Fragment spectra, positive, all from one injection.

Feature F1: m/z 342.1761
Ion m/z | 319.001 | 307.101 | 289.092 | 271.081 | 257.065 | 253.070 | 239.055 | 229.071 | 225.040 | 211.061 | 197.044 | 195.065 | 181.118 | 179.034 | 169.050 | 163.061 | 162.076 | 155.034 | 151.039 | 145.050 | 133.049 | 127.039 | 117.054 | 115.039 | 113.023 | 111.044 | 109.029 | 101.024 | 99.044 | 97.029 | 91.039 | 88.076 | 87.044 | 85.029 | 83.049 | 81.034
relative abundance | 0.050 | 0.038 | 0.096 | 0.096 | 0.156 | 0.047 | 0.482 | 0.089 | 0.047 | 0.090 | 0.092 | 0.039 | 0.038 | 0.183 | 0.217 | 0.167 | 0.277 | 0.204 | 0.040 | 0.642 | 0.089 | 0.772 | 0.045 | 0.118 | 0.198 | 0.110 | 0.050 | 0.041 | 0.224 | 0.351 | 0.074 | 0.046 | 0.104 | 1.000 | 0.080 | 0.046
ann | - | - | - | - | - | - | - | C10H13O6+ (loss of C3H15NO3) | - | C10H11O5+ (loss of C3H17NO4) | - | - | - | C9H7O4+ (loss of C4H21NO5) | C8H9O4+ (loss of C5H19NO5) | C6H11O5+ (loss of C7H17NO4) | C6H12NO4+ (loss of C7H16O5) | C7H7O4+ (loss of C6H21NO5) | - | C6H9O4+ (loss of C7H19NO5) | C5H9O4+ | C6H7O3+ | C5H9O3+ | C5H7O3+ | C5H5O3+ | C6H7O2+ | C6H5O2+ | C4H5O3+ | C5H7O2+ | C5H5O2+ | C3H7O3+ | - | C4H7O2+ | C4H5O2+ | C5H7O+ | C5H5O+
Identity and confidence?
The ion is C13H28NO9+. (p = 0.94). It comes off at 0.7 min.

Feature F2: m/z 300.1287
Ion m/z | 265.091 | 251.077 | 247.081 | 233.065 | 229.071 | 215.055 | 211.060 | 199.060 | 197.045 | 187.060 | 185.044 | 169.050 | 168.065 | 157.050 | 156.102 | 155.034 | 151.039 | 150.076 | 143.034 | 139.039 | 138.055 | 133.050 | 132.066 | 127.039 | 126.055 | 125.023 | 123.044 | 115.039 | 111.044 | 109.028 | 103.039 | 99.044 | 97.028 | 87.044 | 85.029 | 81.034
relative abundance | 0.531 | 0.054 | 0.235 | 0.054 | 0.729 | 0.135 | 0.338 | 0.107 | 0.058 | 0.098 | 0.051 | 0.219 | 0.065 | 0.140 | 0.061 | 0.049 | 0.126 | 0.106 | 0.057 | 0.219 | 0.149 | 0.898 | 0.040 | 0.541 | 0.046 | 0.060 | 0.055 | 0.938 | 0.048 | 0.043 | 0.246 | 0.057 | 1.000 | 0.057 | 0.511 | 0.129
ann | C10H17O8+ (loss of H2O + NH3) | C9H15O8+ (loss of CH7NO) | C10H15O7+ (loss of 2 H2O + NH3) | C9H13O7+ (loss of CH9NO2) | C10H13O6+ (loss of H9NO3) | C9H11O6+ (loss of CH11NO3) | C10H11O5+ (loss of H11NO4) | C9H11O5+ (loss of CH11NO4) | C9H9O5+ (loss of CH13NO4) | C8H11O5+ (loss of C2H11NO4) | C8H9O5+ (loss of C2H13NO4) | C8H9O4+ (loss of C2H13NO5) | C8H10NO3+ (loss of C2H12O6) | C7H9O4+ (loss of C3H13NO5) | C8H14NO2+ (loss of C2H8O7) | C7H7O4+ (loss of C3H15NO5) | C8H7O3+ (loss of C2H15NO6) | C5H12NO4+ (loss of C5H10O5) | C6H7O4+ (loss of C4H15NO5) | C7H7O3+ (loss of C3H15NO6) | - | C5H9O4+ (loss of C5H13NO5) | - | C6H7O3+ (loss of C4H15NO6) | - | C6H5O3+ (loss of C4H17NO6) | C7H7O2+ (loss of C3H15NO7) | C5H7O3+ (loss of C5H15NO6) | C6H7O2+ (loss of C4H15NO7) | C6H5O2+ (loss of C4H17NO7) | C4H7O3+ (loss of C6H15NO6) | C5H7O2+ | C5H5O2+ | C4H7O2+ | C4H5O2+ | C5H5O+
Best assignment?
Likely formula C10H18O9 ([M+NH4]+, ion C10H22NO9+). (p = 0.90). It comes off at 0.8 min.

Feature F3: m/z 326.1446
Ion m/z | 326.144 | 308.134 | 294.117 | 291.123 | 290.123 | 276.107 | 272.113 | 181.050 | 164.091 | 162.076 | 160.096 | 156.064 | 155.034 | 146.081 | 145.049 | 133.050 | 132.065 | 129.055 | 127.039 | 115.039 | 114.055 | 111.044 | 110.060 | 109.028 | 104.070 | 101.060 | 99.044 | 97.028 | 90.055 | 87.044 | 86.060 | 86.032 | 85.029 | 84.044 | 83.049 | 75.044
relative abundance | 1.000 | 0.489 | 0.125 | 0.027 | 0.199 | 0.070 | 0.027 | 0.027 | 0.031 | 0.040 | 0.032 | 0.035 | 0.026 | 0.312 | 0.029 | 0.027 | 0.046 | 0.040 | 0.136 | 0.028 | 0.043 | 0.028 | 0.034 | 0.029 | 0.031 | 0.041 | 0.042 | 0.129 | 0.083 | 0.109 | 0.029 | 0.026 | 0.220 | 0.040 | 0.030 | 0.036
ann | C12H24NO9+ (precursor) | C12H22NO8+ (loss of H2O) | C11H20NO8+ (loss of CH4O) | - | C12H20NO7+ (loss of 2 H2O) | - | C12H18NO6+ (loss of 3 H2O) | C9H9O4+ (loss of C3H15NO5) | C6H14NO4+ (loss of C6H10O5) | C6H12NO4+ (loss of C6H12O5) | C7H14NO3+ (loss of C5H10O6) | - | C7H7O4+ (loss of C5H17NO5) | C6H12NO3+ (loss of C6H12O6) | C6H9O4+ (loss of C6H15NO5) | C5H9O4+ (loss of C7H15NO5) | C5H10NO3+ (loss of C7H14O6) | C6H9O3+ (loss of C6H15NO6) | C6H7O3+ (loss of C6H17NO6) | C5H7O3+ | C5H8NO2+ | C6H7O2+ | C6H8NO+ | C6H5O2+ | C4H10NO2+ | C5H9O2+ | C5H7O2+ | C5H5O2+ | C3H8NO2+ | C4H7O2+ | C4H8NO+ | - | C4H5O2+ | C4H6NO+ | C5H7O+ | C3H7O2+
What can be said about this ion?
Likely formula C12H23NO9 ([M+H]+, ion C12H24NO9+). Class: Organooxygen compounds. (p = 0.95). It comes off at 0.8 min.

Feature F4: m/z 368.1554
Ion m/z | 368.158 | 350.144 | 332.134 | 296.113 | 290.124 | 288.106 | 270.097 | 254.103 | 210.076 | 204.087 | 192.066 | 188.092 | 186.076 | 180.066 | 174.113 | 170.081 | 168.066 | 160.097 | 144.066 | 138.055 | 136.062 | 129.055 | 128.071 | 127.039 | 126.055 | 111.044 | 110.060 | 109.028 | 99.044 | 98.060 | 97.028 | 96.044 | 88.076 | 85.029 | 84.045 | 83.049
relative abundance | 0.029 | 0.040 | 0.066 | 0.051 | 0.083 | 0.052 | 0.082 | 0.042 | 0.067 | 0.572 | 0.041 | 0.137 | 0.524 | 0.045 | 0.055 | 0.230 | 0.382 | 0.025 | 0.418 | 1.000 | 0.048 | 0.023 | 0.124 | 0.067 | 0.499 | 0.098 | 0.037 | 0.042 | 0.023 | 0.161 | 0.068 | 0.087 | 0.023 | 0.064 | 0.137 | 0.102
ann | C14H26NO10+ (precursor) | C14H24NO9+ (loss of H2O) | C14H22NO8+ (loss of 2 H2O) | C14H18NO6+ (loss of H8O4) | C12H20NO7+ (loss of C2H6O3) | - | C12H16NO6+ (loss of C2H10O4) | C12H16NO5+ (loss of C2H10O5) | - | C8H14NO5+ (loss of C6H12O5) | C10H10NO3+ (loss of C4H16O7) | C8H14NO4+ (loss of C6H12O6) | C8H12NO4+ (loss of C6H14O6) | C9H10NO3+ (loss of C5H16O7) | C8H16NO3+ (loss of C6H10O7) | C8H12NO3+ (loss of C6H14O7) | C8H10NO3+ | - | C6H10NO3+ | C7H8NO2+ | - | - | C6H10NO2+ | C6H7O3+ | C6H8NO2+ | C6H7O2+ | - | C6H5O2+ | - | C5H8NO+ | C5H5O2+ | C5H6NO+ | - | C4H5O2+ | C4H6NO+ | C5H7O+
What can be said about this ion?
Likely formula C14H25NO10 ([M+H]+, ion C14H26NO10+). (p = 0.97). It comes off at 0.8 min.

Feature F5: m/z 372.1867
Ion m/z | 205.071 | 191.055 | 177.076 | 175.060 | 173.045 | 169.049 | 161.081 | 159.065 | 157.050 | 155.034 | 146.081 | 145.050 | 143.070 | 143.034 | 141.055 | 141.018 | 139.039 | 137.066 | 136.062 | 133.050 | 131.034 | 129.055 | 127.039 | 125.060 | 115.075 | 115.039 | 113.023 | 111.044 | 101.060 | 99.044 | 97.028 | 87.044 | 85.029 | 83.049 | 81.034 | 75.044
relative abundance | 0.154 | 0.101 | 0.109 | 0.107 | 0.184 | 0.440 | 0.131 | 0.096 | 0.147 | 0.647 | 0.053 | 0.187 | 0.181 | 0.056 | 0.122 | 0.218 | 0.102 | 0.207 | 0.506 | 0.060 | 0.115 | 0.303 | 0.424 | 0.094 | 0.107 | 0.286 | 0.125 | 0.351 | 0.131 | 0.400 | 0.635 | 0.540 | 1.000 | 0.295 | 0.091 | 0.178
ann | - | C7H11O6+ (loss of C7H19NO4) | C7H13O5+ (loss of C7H17NO5) | C7H11O5+ (loss of C7H19NO5) | C7H9O5+ (loss of C7H21NO5) | C8H9O4+ | C7H13O4+ | C7H11O4+ | C7H9O4+ | C7H7O4+ | - | C6H9O4+ | C7H11O3+ | C6H7O4+ | C7H9O3+ | C6H5O4+ | C7H7O3+ | - | - | C5H9O4+ | C5H7O4+ | C6H9O3+ | C6H7O3+ | C7H9O2+ | C6H11O2+ | C5H7O3+ | C5H5O3+ | C6H7O2+ | C5H9O2+ | C5H7O2+ | C5H5O2+ | C4H7O2+ | C4H5O2+ | C5H7O+ | C5H5O+ | C3H7O2+
What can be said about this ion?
Likely formula C14H26O10 ([M+NH4]+, ion C14H30NO10+). Class: Organooxygen compounds. (p = 0.94). It comes off at 0.8 min.

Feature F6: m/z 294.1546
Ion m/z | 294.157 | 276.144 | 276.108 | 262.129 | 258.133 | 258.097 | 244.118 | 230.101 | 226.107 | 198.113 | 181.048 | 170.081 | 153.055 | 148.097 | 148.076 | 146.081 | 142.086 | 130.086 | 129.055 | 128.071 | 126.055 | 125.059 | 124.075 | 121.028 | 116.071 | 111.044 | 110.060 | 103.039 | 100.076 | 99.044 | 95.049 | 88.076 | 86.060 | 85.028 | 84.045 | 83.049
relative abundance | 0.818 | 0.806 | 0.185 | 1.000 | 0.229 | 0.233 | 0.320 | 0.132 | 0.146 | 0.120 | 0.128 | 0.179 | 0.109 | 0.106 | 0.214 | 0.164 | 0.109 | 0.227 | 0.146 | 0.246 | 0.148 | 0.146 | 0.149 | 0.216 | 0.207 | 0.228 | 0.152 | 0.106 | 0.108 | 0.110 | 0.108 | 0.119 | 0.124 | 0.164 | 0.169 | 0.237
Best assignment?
Unassigned. It comes off at 0.9 min.

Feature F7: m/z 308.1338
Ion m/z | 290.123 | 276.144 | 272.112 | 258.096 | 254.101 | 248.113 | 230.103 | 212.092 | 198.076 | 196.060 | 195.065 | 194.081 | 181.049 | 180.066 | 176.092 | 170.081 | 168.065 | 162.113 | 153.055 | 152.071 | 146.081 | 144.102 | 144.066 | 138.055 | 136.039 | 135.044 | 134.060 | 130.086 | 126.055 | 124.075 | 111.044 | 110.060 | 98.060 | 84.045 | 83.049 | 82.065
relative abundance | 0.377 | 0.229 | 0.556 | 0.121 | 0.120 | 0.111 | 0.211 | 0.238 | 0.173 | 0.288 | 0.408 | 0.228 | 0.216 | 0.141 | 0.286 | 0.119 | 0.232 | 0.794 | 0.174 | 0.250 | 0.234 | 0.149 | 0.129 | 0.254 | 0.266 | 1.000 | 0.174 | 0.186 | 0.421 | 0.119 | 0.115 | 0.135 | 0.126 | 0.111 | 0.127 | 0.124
ann | C12H20NO7+ (loss of H2O) | - | C12H18NO6+ (loss of 2 H2O) | - | - | C10H18NO6+ (loss of C2H4O2) | C10H16NO5+ (loss of C2H6O3) | C10H14NO4+ (loss of C2H8O4) | C9H12NO4+ (loss of C3H10O4) | C9H10NO4+ (loss of C3H12O4) | C10H11O4+ (loss of C2H11NO4) | C10H12NO3+ (loss of C2H10O5) | C9H9O4+ (loss of C3H13NO4) | C9H10NO3+ (loss of C3H12O5) | C7H14NO4+ (loss of C5H8O4) | C8H12NO3+ (loss of C4H10O5) | C8H10NO3+ (loss of C4H12O5) | C7H16NO3+ (loss of C5H6O5) | C8H9O3+ (loss of C4H13NO5) | C8H10NO2+ (loss of C4H12O6) | C6H12NO3+ (loss of C6H10O5) | C7H14NO2+ (loss of C5H8O6) | C6H10NO3+ (loss of C6H12O5) | C7H8NO2+ (loss of C5H14O6) | C7H6NO2+ (loss of C5H16O6) | C8H7O2+ (loss of C4H15NO6) | C8H8NO+ (loss of C4H14O7) | C6H12NO2+ (loss of C6H10O6) | C6H8NO2+ (loss of C6H14O6) | C7H10NO+ (loss of C5H12O7) | C6H7O2+ (loss of C6H15NO6) | C6H8NO+ (loss of C6H14O7) | C5H8NO+ | C4H6NO+ | C5H7O+ | C5H8N+
Annotation?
The ion is C12H22NO8+. (p = 1.00). It comes off at 0.9 min.

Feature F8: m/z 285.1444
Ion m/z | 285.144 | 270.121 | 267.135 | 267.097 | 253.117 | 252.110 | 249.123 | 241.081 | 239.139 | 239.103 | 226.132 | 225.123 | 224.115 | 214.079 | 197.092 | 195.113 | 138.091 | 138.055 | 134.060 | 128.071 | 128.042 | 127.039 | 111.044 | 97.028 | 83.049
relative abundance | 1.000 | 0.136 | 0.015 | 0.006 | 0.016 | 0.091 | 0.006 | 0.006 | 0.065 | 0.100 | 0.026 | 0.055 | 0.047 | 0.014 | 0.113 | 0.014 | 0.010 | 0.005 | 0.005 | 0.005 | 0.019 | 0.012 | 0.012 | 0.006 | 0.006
ann | C13H21N2O5+ (precursor) | C12H18N2O5+• | C13H19N2O4+ (loss of H2O) | - | C12H17N2O4+ (loss of CH4O) | C12H16N2O4+• | C13H17N2O3+ (loss of 2 H2O) | - | C12H19N2O3+ (loss of CH2O2) | C11H15N2O4+ (loss of C2H6O) | C11H18N2O3+• | C11H17N2O3+ (loss of C2H4O2) | C11H16N2O3+• | - | C9H13N2O3+ (loss of C4H8O2) | C10H15N2O2+ (loss of C3H6O3) | C8H12NO+ (loss of C5H9NO4) | C7H8NO2+ (loss of C6H13NO3) | - | - | - | C6H7O3+ (loss of C7H14N2O2) | C6H7O2+ (loss of C7H14N2O3) | C5H5O2+ (loss of C8H16N2O3) | C5H7O+
Identity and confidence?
The ion is C13H21N2O5+. (p = 1.00). It comes off at 0.9 min.

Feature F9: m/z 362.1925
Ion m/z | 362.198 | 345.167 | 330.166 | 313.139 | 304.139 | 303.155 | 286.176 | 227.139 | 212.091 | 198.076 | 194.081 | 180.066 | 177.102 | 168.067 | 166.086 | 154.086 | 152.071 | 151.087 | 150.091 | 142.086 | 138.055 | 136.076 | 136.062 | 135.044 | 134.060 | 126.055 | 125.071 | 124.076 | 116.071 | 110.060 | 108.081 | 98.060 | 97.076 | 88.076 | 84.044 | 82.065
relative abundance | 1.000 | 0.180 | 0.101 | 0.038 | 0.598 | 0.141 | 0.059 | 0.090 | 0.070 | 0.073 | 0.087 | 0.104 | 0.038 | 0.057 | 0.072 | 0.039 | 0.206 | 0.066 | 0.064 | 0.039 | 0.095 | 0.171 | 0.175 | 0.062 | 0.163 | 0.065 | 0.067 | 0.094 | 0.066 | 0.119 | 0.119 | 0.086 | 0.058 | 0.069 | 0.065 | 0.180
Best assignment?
Unassigned. It comes off at 0.9 min.

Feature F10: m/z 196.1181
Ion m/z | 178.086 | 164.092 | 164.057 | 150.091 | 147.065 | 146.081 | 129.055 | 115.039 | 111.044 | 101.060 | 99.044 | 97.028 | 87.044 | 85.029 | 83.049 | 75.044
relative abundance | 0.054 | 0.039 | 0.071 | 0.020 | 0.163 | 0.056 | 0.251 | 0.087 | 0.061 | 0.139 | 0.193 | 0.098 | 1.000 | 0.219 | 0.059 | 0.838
ann | - | - | - | - | C6H11O4+ (loss of CH7NO) | - | C6H9O3+ (loss of CH9NO2) | C5H7O3+ (loss of C2H11NO2) | C6H7O2+ (loss of CH11NO3) | C5H9O2+ (loss of C2H9NO3) | C5H7O2+ (loss of C2H11NO3) | C5H5O2+ (loss of C2H13NO3) | C4H7O2+ (loss of C3H11NO3) | C4H5O2+ (loss of C3H13NO3) | C5H7O+ (loss of C2H11NO4) | C3H7O2+ (loss of C4H11NO3)
What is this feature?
The ion is C7H18NO5+. (p = 1.00). It comes off at 0.9 min.

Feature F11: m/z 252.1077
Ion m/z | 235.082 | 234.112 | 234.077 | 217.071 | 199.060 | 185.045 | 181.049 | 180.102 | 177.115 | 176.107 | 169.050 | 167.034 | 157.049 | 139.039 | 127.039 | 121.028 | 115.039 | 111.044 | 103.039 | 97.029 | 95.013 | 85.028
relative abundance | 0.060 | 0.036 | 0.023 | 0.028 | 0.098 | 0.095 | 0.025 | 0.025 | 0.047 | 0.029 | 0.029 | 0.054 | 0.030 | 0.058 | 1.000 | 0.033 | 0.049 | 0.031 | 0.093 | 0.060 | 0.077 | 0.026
ann | C9H15O7+ (loss of NH3) | - | - | - | C9H11O5+ (loss of 2 H2O + NH3) | C8H9O5+ (loss of CH9NO2) | - | - | - | - | - | C8H7O4+ (loss of CH11NO3) | - | C7H7O3+ (loss of C2H11NO4) | C6H7O3+ (loss of C3H11NO4) | - | C5H7O3+ (loss of C4H11NO4) | - | C4H7O3+ (loss of C5H11NO4) | C5H5O2+ (loss of C4H13NO5) | C5H3O2+ (loss of C4H15NO5) | -
Which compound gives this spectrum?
Likely formula C9H14O7 ([M+NH4]+, ion C9H18NO7+). (p = 0.97). It comes off at 1.0 min.

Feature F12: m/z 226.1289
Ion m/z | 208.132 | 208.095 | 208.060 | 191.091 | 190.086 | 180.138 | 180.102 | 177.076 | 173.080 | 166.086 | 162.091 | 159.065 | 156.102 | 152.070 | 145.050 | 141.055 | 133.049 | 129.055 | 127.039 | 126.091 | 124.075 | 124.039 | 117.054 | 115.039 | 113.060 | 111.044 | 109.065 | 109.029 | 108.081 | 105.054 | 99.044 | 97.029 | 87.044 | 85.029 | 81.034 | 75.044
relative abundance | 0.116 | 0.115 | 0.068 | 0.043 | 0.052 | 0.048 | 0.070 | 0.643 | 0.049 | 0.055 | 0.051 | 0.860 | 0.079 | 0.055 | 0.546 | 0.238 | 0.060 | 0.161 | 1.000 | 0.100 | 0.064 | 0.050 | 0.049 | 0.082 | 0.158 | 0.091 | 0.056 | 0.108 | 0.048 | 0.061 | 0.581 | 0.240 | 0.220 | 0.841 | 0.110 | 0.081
ann | - | - | - | C8H15O5+ (loss of H2O + NH3) | - | - | - | C7H13O5+ (loss of CH7NO) | C8H13O4+ (loss of 2 H2O + NH3) | - | - | C7H11O4+ (loss of CH9NO2) | - | - | C6H9O4+ (loss of C2H11NO2) | C7H9O3+ (loss of CH11NO3) | C5H9O4+ (loss of C3H11NO2) | C6H9O3+ (loss of C2H11NO3) | C6H7O3+ (loss of C2H13NO3) | - | - | - | C5H9O3+ (loss of C3H11NO3) | C5H7O3+ (loss of C3H13NO3) | C6H9O2+ (loss of C2H11NO4) | C6H7O2+ (loss of C2H13NO4) | C7H9O+ (loss of CH11NO5) | C6H5O2+ (loss of C2H15NO4) | - | C4H9O3+ (loss of C4H11NO3) | C5H7O2+ (loss of C3H13NO4) | C5H5O2+ (loss of C3H15NO4) | C4H7O2+ (loss of C4H13NO4) | C4H5O2+ (loss of C4H15NO4) | C5H5O+ (loss of C3H15NO5) | C3H7O2+ (loss of C5H13NO4)
Annotation?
Likely formula C8H16O6 ([M+NH4]+, ion C8H20NO6+). Class: Organooxygen compounds. (p = 0.99). It comes off at 1.0 min.

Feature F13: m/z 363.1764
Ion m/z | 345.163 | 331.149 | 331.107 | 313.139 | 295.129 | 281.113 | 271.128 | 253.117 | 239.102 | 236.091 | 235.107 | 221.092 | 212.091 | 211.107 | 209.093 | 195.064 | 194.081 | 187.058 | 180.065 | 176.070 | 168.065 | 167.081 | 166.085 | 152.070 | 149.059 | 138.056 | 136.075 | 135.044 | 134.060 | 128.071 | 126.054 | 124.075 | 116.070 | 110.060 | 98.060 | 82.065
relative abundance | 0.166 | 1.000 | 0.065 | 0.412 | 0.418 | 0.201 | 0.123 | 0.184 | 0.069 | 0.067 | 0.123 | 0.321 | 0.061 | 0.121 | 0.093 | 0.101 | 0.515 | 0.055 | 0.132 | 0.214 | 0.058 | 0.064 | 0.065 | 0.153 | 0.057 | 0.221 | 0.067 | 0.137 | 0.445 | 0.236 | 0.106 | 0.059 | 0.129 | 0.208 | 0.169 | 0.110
ann | - | C14H23N2O7+ (loss of CH4O) | - | C14H21N2O6+ (loss of CH6O2) | C14H19N2O5+ (loss of CH8O3) | C13H17N2O5+ (loss of C2H10O3) | - | - | - | C12H14NO4+ (loss of C3H13NO4) | C12H15N2O3+ (loss of C3H12O5) | - | C10H14NO4+ (loss of C5H13NO4) | C10H15N2O3+ (loss of C5H12O5) | - | - | C10H12NO3+ (loss of C5H15NO5) | - | C9H10NO3+ (loss of C6H17NO5) | C10H10NO2+ (loss of C5H17NO6) | C8H10NO3+ (loss of C7H17NO5) | C8H11N2O2+ (loss of C7H16O6) | C9H12NO2+ (loss of C6H15NO6) | - | C9H9O2+ | C7H8NO2+ | C8H10NO+ | C8H7O2+ | C8H8NO+ | C6H10NO2+ | C6H8NO2+ | C7H10NO+ | C5H10NO2+ | C6H8NO+ | C5H8NO+ | C5H8N+
What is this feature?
Likely formula C15H26N2O8 ([M+H]+, ion C15H27N2O8+). (p = 0.94). It comes off at 1.1 min.

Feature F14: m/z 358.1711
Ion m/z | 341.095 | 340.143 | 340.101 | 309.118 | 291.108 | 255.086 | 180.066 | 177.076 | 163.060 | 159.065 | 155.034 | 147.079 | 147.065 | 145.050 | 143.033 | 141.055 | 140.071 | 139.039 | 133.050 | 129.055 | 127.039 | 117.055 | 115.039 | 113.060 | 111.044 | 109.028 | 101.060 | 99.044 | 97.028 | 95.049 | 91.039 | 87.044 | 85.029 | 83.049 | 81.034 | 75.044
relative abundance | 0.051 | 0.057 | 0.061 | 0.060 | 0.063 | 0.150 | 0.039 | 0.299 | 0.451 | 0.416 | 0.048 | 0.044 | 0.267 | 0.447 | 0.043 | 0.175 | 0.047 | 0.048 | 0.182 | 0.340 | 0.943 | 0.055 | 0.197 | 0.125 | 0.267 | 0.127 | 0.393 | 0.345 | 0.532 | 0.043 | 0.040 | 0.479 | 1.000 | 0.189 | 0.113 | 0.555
ann | - | - | - | C12H21O9+ (loss of CH7NO) | C12H19O8+ (loss of CH9NO2) | C12H15O6+ (loss of CH13NO4) | - | C7H13O5+ (loss of C6H15NO5) | C6H11O5+ (loss of C7H17NO5) | C7H11O4+ (loss of C6H17NO6) | C7H7O4+ | - | C6H11O4+ | C6H9O4+ | C6H7O4+ | C7H9O3+ | - | C7H7O3+ | C5H9O4+ | C6H9O3+ | C6H7O3+ | C5H9O3+ | C5H7O3+ | C6H9O2+ | C6H7O2+ | C6H5O2+ | C5H9O2+ | C5H7O2+ | C5H5O2+ | C6H7O+ | - | C4H7O2+ | C4H5O2+ | C5H7O+ | C5H5O+ | C3H7O2+
Identity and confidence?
Likely formula C13H24O10 ([M+NH4]+, ion C13H28NO10+). (p = 0.99). It comes off at 1.1 min.

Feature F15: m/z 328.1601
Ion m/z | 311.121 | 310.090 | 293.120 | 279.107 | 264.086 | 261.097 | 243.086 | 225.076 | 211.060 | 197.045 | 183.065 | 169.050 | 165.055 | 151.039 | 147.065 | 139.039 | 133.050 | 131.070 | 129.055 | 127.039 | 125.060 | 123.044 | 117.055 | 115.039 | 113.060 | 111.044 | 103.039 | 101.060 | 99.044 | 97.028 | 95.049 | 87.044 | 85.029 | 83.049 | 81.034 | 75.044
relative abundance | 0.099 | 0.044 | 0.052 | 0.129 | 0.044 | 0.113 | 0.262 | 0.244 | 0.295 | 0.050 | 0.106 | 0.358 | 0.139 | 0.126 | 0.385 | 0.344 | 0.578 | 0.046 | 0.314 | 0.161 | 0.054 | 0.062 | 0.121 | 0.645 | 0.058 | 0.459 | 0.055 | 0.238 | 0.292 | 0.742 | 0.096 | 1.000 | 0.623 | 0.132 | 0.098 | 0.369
ann | - | - | - | C11H19O8+ (loss of CH7NO) | - | C11H17O7+ (loss of CH9NO2) | C11H15O6+ (loss of CH11NO3) | C11H13O5+ (loss of CH13NO4) | C10H11O5+ (loss of C2H15NO4) | C9H9O5+ (loss of C3H17NO4) | C9H11O4+ (loss of C3H15NO5) | C8H9O4+ (loss of C4H17NO5) | C9H9O3+ (loss of C3H17NO6) | C8H7O3+ (loss of C4H19NO6) | C6H11O4+ (loss of C6H15NO5) | C7H7O3+ (loss of C5H19NO6) | C5H9O4+ (loss of C7H17NO5) | C6H11O3+ (loss of C6H15NO6) | C6H9O3+ (loss of C6H17NO6) | C6H7O3+ | C7H9O2+ | C7H7O2+ | C5H9O3+ | C5H7O3+ | C6H9O2+ | C6H7O2+ | C4H7O3+ | C5H9O2+ | C5H7O2+ | C5H5O2+ | C6H7O+ | C4H7O2+ | C4H5O2+ | C5H7O+ | C5H5O+ | C3H7O2+
What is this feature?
Likely formula C12H22O9 ([M+NH4]+, ion C12H26NO9+). (p = 0.98). It comes off at 1.2 min.

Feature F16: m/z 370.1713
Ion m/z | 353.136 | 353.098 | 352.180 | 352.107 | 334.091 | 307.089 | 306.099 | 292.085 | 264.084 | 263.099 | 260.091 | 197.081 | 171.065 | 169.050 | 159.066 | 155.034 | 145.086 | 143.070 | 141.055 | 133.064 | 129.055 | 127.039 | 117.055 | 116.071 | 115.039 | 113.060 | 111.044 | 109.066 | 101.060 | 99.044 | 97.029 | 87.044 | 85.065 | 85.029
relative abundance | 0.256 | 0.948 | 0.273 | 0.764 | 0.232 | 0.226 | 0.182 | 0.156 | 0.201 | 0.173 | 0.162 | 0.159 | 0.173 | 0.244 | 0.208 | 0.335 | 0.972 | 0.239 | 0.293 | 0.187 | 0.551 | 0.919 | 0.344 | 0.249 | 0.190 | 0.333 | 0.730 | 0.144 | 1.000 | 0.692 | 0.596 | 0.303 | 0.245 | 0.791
ann | - | - | - | - | - | - | - | - | - | - | - | C10H13O4+ (loss of C4H15NO6) | C8H11O4+ (loss of C6H17NO6) | C8H9O4+ | C7H11O4+ | C7H7O4+ | C7H13O3+ | C7H11O3+ | C7H9O3+ | C9H9O+ | C6H9O3+ | C6H7O3+ | C5H9O3+ | - | C5H7O3+ | C6H9O2+ | C6H7O2+ | - | C5H9O2+ | C5H7O2+ | C5H5O2+ | C4H7O2+ | C5H9O+ | C4H5O2+
Best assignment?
The ion is C14H28NO10+. (p = 0.94). It comes off at 1.2 min.

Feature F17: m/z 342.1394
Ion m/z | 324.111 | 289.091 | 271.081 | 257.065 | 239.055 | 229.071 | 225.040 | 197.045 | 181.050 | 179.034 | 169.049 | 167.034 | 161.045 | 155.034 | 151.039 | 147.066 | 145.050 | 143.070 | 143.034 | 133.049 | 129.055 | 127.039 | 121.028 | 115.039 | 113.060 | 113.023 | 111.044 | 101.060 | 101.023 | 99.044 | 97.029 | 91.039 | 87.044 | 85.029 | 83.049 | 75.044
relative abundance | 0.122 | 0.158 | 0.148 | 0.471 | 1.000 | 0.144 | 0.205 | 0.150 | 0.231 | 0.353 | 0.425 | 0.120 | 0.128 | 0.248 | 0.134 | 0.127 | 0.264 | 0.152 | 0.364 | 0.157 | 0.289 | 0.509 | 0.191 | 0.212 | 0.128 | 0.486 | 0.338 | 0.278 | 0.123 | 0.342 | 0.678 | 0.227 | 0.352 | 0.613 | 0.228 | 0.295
ann | - | C12H17O8+ (loss of 2 H2O + NH3) | C12H15O7+ (loss of H9NO3) | C11H13O7+ (loss of CH11NO3) | C11H11O6+ (loss of CH13NO4) | C10H13O6+ (loss of C2H11NO4) | C10H9O6+ (loss of C2H15NO4) | C9H9O5+ (loss of C3H15NO5) | C9H9O4+ (loss of C3H15NO6) | C9H7O4+ (loss of C3H17NO6) | C8H9O4+ (loss of C4H15NO6) | C8H7O4+ (loss of C4H17NO6) | C6H9O5+ (loss of C6H15NO5) | C7H7O4+ (loss of C5H17NO6) | C8H7O3+ (loss of C4H17NO7) | C6H11O4+ (loss of C6H13NO6) | C6H9O4+ (loss of C6H15NO6) | C7H11O3+ (loss of C5H13NO7) | C6H7O4+ (loss of C6H17NO6) | C5H9O4+ | C6H9O3+ | C6H7O3+ | C7H5O2+ | C5H7O3+ | C6H9O2+ | C5H5O3+ | C6H7O2+ | C5H9O2+ | C4H5O3+ | C5H7O2+ | C5H5O2+ | C3H7O3+ | C4H7O2+ | C4H5O2+ | C5H7O+ | C3H7O2+
Which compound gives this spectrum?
Likely formula C12H20O10 ([M+NH4]+, ion C12H24NO10+). (p = 0.96). It comes off at 1.3 min.

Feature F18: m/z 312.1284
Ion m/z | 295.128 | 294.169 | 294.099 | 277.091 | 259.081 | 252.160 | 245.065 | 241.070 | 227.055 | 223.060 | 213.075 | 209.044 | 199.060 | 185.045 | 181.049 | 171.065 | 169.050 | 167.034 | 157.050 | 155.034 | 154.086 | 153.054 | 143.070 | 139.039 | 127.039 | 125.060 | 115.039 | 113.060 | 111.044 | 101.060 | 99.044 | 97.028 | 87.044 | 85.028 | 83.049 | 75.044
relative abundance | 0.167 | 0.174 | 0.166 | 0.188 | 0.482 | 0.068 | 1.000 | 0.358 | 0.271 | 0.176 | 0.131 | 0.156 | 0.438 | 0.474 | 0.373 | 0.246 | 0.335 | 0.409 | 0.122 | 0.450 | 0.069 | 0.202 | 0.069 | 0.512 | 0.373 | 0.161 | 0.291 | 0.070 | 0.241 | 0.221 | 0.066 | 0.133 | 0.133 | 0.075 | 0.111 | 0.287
ann | - | - | - | - | C11H15O7+ (loss of 2 H2O + NH3) | - | C10H13O7+ (loss of CH9NO2) | C11H13O6+ (loss of H9NO3) | C10H11O6+ (loss of CH11NO3) | C11H11O5+ (loss of H11NO4) | C10H13O5+ (loss of CH9NO4) | C10H9O5+ (loss of CH13NO4) | C9H11O5+ (loss of C2H11NO4) | C8H9O5+ (loss of C3H13NO4) | C9H9O4+ (loss of C2H13NO5) | C8H11O4+ (loss of C3H11NO5) | C8H9O4+ (loss of C3H13NO5) | C8H7O4+ (loss of C3H15NO5) | C7H9O4+ (loss of C4H13NO5) | C7H7O4+ (loss of C4H15NO5) | C8H12NO2+ (loss of C3H10O7) | C8H9O3+ (loss of C3H13NO6) | C7H11O3+ (loss of C4H11NO6) | C7H7O3+ (loss of C4H15NO6) | C6H7O3+ (loss of C5H15NO6) | C7H9O2+ (loss of C4H13NO7) | C5H7O3+ (loss of C6H15NO6) | C6H9O2+ (loss of C5H13NO7) | C6H7O2+ | C5H9O2+ | C5H7O2+ | C5H5O2+ | C4H7O2+ | C4H5O2+ | C5H7O+ | C3H7O2+
What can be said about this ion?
Likely formula C11H18O9 ([M+NH4]+, ion C11H22NO9+). (p = 0.99). It comes off at 1.4 min.

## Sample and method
Source given for the study: environmental samples
Mass spectrometer: Q Exactive
Extract: solid phase extraction (PPL), methanol
Material: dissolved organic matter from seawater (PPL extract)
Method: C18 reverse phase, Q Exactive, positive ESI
Project: Lab ETNP 2017 and 2018
Keywords: DOM, marine metabolomes
